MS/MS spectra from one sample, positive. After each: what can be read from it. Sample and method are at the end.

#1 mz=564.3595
89.0593 465 C4H9O2+
133.0854 692 C6H13O3+
177.1119 284 C8H17O4+
249.1126 125 C14H17O4+
263.0790 150
267.1568 999 C15H23O4+
301.0968 182
319.1075 465
321.1302 365
323.1476 315
ID: The ion is C24H54NO13+. Likely class: Organooxygen compounds. (p = 1.00). tR 199 s.

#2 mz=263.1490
81.0692 155 C6H9+
83.0856 364 C6H11+
97.1008 857 C7H13+
107.0853 324 C8H11+
125.0959 999 C8H13O+
135.0797 139 C9H11O+
171.1022 319 C9H15O3+ (loss of C3H8O3)
189.1126 320 C9H17O4+ (loss of C3H6O2)
227.1278 242 C12H19O4+ (loss of 2 H2O)
245.1385 143 C12H21O5+ (loss of H2O)
ID: Level 3: C12H22O6 | [M+H]+ | MG 9:1;O2 or isomer. tR 206 s.

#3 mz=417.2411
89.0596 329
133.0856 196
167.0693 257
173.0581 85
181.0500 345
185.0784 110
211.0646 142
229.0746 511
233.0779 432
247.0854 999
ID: No confident match or formula. tR 223 s.

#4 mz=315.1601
105.0340 66
105.0696 107 C8H9+
107.0490 999 C7H7O+ hydroxybenzyl
108.0525 55
121.0650 44 C8H9O+
133.0648 694 C9H9O+
134.0686 54
149.0595 184
ID: [M+H]+ of Platyphyllonol (C19H22O4); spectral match. C(CC(=O)CC(O)CCc1ccc(O)cc1)c1ccc(O)cc1. Class: Diarylheptanoids. tR 247 s.

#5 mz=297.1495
105.0467 34
105.0699 157 C8H9+
107.0492 466 C7H7O+
108.0532 28
133.0645 999 C9H9O+
134.0690 69
179.0023 32
197.0153 35
215.0242 62
295.1499 28
ID: The ion is C19H21O3+. Likely class: Diarylheptanoids. (p = 0.95). tR 249 s.

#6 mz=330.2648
93.0690 118 C7H9+
95.0856 296 C7H11+
105.0345 254 C7H5O+
125.0604 213 C7H9O2+
130.1225 999
149.0603 888 C9H9O2+
163.1127 135 C11H15O+
191.1068 118
198.1506 118 C11H20NO2+
209.1190 579
ID: Tentative composition C18H36NO4+. (p = 0.86). tR 260 s.

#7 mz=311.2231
93.0698 247 C7H9+
95.0863 158 C7H11+
105.0339 324 C7H5O+
105.0693 201 C8H9+
107.0851 176 C8H11+
137.0958 155 C9H13O+
149.0609 304 C9H9O2+
151.1118 249 C10H15O+
293.2111 147 C18H29O3+ (loss of H2O)
309.2054 999
ID: Level 4: C18H31O4+. tR 271 s.

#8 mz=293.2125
79.0538 161 C6H7+
93.0697 132 C7H9+
95.0494 289 C6H7O+
95.0854 157 C7H11+
107.0487 290 C7H7O+
107.0858 194 C8H11+
119.0856 130 C9H11+
145.1015 166 C11H13+
151.1124 414 C10H15O+
293.2133 999 C18H29O3+ precursor
ID: Tentative composition C18H29O3+. (p = 0.85). tR 296 s.

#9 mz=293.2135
79.0539 252 C6H7+
93.0702 285 C7H9+
95.0497 447 C6H7O+
105.0704 249 C8H9+
107.0495 999 C7H7O+
107.0855 306 C8H11+
131.0863 276 C10H11+
149.0973 756 C10H13O+
151.1128 408 C10H15O+
163.1131 243 C11H15O+
ID: The ion is C18H29O3+. (p = 1.00). tR 325 s.

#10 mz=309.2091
85.0652 240 C5H9O+
109.1018 222 C8H13+
119.0858 243 C9H11+
137.0972 999 C9H13O+
147.1165 226 C11H15+
163.1134 325 C11H15O+
165.0921 598 C10H13O2+
179.1087 398 C11H15O2+
207.1394 473 C13H19O2+
291.1992 294 C18H27O3+ (loss of H2O)
ID: The ion is C18H29O4+. (p = 1.00). tR 350 s.

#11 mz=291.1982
93.0699 145 C7H9+
95.0506 144 C6H7O+
119.0872 139 C9H11+
123.0448 189 C7H7O2+
149.0987 157
151.1134 191 C10H15O+
165.0927 999 C10H13O2+
179.1441 160 C12H19O+
193.1232 335 C12H17O2+ (loss of C6H10O)
291.1966 140 C18H27O3+ precursor
ID: The ion is C18H27O3+. (p = 1.00). tR 384 s.

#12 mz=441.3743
135.1167 67 C10H15+
149.0954 46 C10H13O+
177.1645 46 C13H21+
189.1642 35 C14H21+
233.1922 48 C16H25O+
235.1692 48 C15H23O2+
287.2379 113 C20H31O+
438.3455 78
439.3579 41
441.3745 999 C30H49O2+ precursor
ID: Formula C30H48O2, ion [M+H]+. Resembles 11-oxo-alpha-amyrin (CC1CCC2(C)CCC3(C)C(=CC(=O)C4C5(C)CCC(O)C(C)(C)C5CCC43C)C2C1C) but not peak for peak; possibly an isomer. tR 534 s.

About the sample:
Source: Homo sapiens
MS platform: impact
Preparation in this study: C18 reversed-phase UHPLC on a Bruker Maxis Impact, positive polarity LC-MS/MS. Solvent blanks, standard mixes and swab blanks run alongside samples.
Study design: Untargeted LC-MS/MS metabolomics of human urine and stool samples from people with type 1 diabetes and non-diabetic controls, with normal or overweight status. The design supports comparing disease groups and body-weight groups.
Run details: method: C18 RP-UHPLC, positive mode, Bruker Maxis Impact; material: Stool
Dataset: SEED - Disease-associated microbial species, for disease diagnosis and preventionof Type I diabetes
